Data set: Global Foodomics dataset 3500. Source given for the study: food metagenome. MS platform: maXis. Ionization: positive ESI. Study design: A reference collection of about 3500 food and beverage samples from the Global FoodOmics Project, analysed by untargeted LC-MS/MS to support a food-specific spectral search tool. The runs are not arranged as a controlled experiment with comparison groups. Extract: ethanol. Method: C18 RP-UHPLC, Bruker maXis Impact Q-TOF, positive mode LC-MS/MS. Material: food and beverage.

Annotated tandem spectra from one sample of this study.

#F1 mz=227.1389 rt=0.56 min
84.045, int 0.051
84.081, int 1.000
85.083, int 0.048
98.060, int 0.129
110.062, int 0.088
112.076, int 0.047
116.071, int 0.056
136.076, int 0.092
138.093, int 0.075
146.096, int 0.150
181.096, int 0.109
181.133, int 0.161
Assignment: Fragments: 181.133 C10H17N2O+, 146.096 C10H12N+, 98.060 C5H8NO+, 84.081 C5H10N+. C11H19N2O3+; most likely C11H18N2O3 as [M+H]+. No structure assigned. Class: Carboxylic acids and derivatives.

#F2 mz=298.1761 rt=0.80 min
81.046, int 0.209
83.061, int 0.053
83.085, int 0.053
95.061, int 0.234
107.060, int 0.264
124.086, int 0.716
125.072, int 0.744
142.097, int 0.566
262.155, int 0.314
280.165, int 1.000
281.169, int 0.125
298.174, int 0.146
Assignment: C14H24N3O4+; most likely C14H23N3O4 as [M+H]+. No structure assigned.
Candidates for C14H23N3O4 [M+H]+, with the chance of each: O=C(O)CCCCCCC(=O)NC(CO)Cc1cnc[nH]1 (in silico): 17%; other: 83%

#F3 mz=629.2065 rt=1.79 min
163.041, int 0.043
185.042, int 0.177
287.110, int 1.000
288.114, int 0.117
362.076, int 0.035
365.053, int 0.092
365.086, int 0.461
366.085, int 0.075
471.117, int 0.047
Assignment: Assigned ions: 287.110 C11H20NaO7+, 185.042 C6H10NaO5+. C26H38NaO16+; most likely C26H38O16 as [M+Na]+. No structure assigned.

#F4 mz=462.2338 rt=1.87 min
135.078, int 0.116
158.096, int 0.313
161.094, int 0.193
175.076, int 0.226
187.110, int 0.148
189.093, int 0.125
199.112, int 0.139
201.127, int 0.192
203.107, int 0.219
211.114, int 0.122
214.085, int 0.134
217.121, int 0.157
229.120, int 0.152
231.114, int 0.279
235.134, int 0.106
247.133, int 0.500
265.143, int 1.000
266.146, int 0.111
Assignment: The ion is C21H36NO10+.

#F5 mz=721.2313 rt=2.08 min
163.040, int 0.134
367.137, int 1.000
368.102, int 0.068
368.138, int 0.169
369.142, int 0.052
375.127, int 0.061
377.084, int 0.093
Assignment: Fragment formulas: 377.084 C16H18NaO9+, 163.040 C9H7O3+. C32H42NaO17+; most likely C32H42O17 as [M+Na]+. No structure assigned.

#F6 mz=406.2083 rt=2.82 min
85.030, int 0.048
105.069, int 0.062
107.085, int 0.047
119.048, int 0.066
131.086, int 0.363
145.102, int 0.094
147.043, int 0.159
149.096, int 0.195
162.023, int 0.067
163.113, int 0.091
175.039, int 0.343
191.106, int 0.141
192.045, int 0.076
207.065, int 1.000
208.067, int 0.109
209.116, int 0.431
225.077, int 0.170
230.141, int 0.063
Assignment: Peaks explained: 209.116 C12H17O3+, 207.065 C11H11O4+, 175.039 C10H7O3+, 149.096 C10H13O+, 147.043 C9H7O2+, 131.086 C10H11+. C18H32NO9+; most likely C18H28O9 as [M+NH4]+. No structure assigned. Class: Fatty Acyls.
Candidates for C18H28O9 [M+NH4]+, with the chance of each: CC=CC(CC1C(=O)CCC1CC(=O)O)OC1OC(CO)C(O)C(O)C1O: 6%; O=C(O)CC1CCC(=O)C1CCC=CCOC1OC(CO)C(O)C(O)C1O: 6%; beta-Glucopyranosyl-11-hydroxyjasmonic acid, CC(C=CCC1C(=O)CCC1CC(=O)O)OC1OC(CO)C(O)C(O)C1O: 4%; O=C(O)CC1CCC(=O)C1CC=CCCOC1C(CO)OC(O)C(O)C1O: 4%; other: 80%

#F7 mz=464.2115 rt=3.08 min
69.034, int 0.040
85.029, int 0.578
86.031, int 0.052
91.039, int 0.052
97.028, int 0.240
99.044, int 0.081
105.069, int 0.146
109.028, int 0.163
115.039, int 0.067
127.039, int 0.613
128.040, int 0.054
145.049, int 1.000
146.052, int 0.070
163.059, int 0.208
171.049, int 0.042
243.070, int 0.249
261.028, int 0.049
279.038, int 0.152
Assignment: The ion is C20H34NO11+. Class: Organooxygen compounds.

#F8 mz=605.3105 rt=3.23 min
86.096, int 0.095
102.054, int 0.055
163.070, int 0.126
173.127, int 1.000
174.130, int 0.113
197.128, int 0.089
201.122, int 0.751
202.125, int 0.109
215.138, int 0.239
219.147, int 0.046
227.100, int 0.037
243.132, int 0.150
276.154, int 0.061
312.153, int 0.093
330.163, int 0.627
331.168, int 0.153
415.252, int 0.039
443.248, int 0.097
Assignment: Fragments: 215.138 C10H19N2O3+, 201.122 C9H17N2O3+, 163.070 C5H11N2O4+. C25H45N6O11+; most likely C25H44N6O11 as [M+H]+. No structure assigned. Class: Polypeptides.

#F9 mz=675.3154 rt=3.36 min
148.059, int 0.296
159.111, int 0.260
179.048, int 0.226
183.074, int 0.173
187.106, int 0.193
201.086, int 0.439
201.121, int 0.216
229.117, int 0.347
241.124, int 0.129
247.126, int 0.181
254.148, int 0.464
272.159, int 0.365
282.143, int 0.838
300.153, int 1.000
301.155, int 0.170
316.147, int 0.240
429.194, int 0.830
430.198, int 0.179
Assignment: C28H47N6O13+; most likely C28H46N6O13 as [M+H]+. No structure assigned. Class: Carboxylic acids and derivatives.
Candidates for C28H46N6O13 [M+H]+, with the chance of each: CC(=O)NC(C)C(=O)NC(CO)C(=O)NC(C(=O)NC(CCC(=O)O)C(=O)NC(C(=O)NC(CCC(=O)O)C(=O)O)C(C)C)C(C)C (in silico): 15%; other: 85%

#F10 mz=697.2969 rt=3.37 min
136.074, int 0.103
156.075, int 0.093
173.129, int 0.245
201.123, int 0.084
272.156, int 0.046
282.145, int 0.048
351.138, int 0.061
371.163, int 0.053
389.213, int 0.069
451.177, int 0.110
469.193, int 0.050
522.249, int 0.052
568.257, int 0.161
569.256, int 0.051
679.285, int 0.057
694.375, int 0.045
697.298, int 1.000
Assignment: Unknown.

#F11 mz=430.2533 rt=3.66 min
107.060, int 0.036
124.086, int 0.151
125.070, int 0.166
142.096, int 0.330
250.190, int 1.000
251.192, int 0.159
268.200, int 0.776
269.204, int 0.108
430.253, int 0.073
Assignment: C20H36N3O7+; most likely C20H35N3O7 as [M+H]+. No structure assigned. Class: Fatty Acyls.
Candidates for C20H35N3O7 [M+H]+, with the chance of each: CCCCCCCC(=O)NC(COC1OC(CO)C(O)C(O)C1O)Cc1cnc[nH]1 (in silico): 22%; other: 78%

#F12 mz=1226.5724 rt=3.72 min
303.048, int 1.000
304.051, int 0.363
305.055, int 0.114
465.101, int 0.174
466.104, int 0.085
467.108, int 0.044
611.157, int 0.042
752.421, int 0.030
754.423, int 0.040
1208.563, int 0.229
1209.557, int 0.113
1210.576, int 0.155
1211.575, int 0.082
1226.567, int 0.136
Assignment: No annotation.

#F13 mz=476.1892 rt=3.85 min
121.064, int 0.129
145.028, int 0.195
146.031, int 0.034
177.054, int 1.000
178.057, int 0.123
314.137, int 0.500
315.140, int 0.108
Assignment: Main product ions: 314.137 C18H20NO4+, 177.054 C10H9O3+. C24H30NO9+; most likely C24H29NO9 as [M+H]+. No structure assigned.
Candidates for C24H29NO9 [M+H]+, with the chance of each: COc1cc(C=CC(=O)NCCc2ccc(O)cc2)ccc1OC1OC(CO)C(O)C(O)C1O: 47%; N-feruloyl tyramine-4-O-glucoside, COc1cc(C=CC(=O)NCCc2ccc(OC3OC(CO)C(O)C(O)C3O)cc2)ccc1O: 30%; other: 23%

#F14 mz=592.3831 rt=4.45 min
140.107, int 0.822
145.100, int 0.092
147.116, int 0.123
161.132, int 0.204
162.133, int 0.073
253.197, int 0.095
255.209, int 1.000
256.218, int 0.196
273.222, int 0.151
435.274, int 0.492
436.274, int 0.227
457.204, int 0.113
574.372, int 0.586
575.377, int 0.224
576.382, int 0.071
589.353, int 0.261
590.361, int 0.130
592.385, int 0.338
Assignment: Main product ions: 255.209 C19H27+, 140.107 C8H14NO+. C33H54NO8+; most likely C33H53NO8 as [M+H]+. No structure assigned. Class: Steroids and steroid derivatives.
Candidates for C33H53NO8 [M+H]+, with the chance of each: CC1CNC2(OC3CC4C5CCC6CC(OC7OC(CO)C(O)C(O)C7O)CCC6(C)C5CCC4(C)C3C2C)C(=O)C1 (in silico): 11%; CC1CN=C(C(C)C2CCC3C4CC(O)C5CC(OC6OC(CO)C(O)C(O)C6O)CCC5(C)C4CCC23C)CC1=O (in silico): 4%; other: 85%

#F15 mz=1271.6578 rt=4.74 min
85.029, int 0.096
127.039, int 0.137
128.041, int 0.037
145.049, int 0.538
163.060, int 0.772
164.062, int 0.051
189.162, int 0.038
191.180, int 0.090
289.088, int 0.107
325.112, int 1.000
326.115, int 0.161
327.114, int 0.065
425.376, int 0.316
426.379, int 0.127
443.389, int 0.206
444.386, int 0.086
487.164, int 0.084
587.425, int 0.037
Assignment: Fragment formulas: 325.112 C12H21O10+, 163.060 C6H11O5+, 145.049 C6H9O4+. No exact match. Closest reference: Isomogroside V, CC(CCC(OC1OC(COC2OC(CO)C(O)C(O)C2O)C(O)C(O)C1OC1OC(CO)C(O)C(O)C1O)C(C)(C)O)C1CCC2(C)C3CC=C4C(CCC(OC5OC(CO)C(OC6OC(CO)C(O)C(O)C6O)C(O)C5O)C4(C)C)C3(C)C(O)CC12C ([M+H]+ 1287.6580), shifted by -15.9949 (-O). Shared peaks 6, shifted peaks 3. Ion C60H103O28+, neutral C60H102O28. The formula is firmer than the structure.

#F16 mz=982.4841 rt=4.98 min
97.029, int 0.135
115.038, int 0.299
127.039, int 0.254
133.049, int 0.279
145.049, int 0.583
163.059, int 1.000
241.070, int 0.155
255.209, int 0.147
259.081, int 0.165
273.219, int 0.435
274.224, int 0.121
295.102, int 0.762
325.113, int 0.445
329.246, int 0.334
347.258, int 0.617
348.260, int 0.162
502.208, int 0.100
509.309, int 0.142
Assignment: Main product ions: 295.102 C11H19O9+, 163.059 C6H11O5+. C45H76NO22+; most likely C45H72O22 as [M+NH4]+. No structure assigned.

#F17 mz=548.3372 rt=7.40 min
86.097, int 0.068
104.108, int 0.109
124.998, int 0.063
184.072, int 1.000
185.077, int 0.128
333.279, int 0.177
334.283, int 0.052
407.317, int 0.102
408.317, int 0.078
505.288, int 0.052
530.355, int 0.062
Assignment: Main product ions: 407.317 C25H43O4+, 333.279 C22H37O2+, 184.072 C5H15NO4P+, 86.097 C5H12N+. The ion is C27H51NO8P+. Class: Glycerophospholipids.
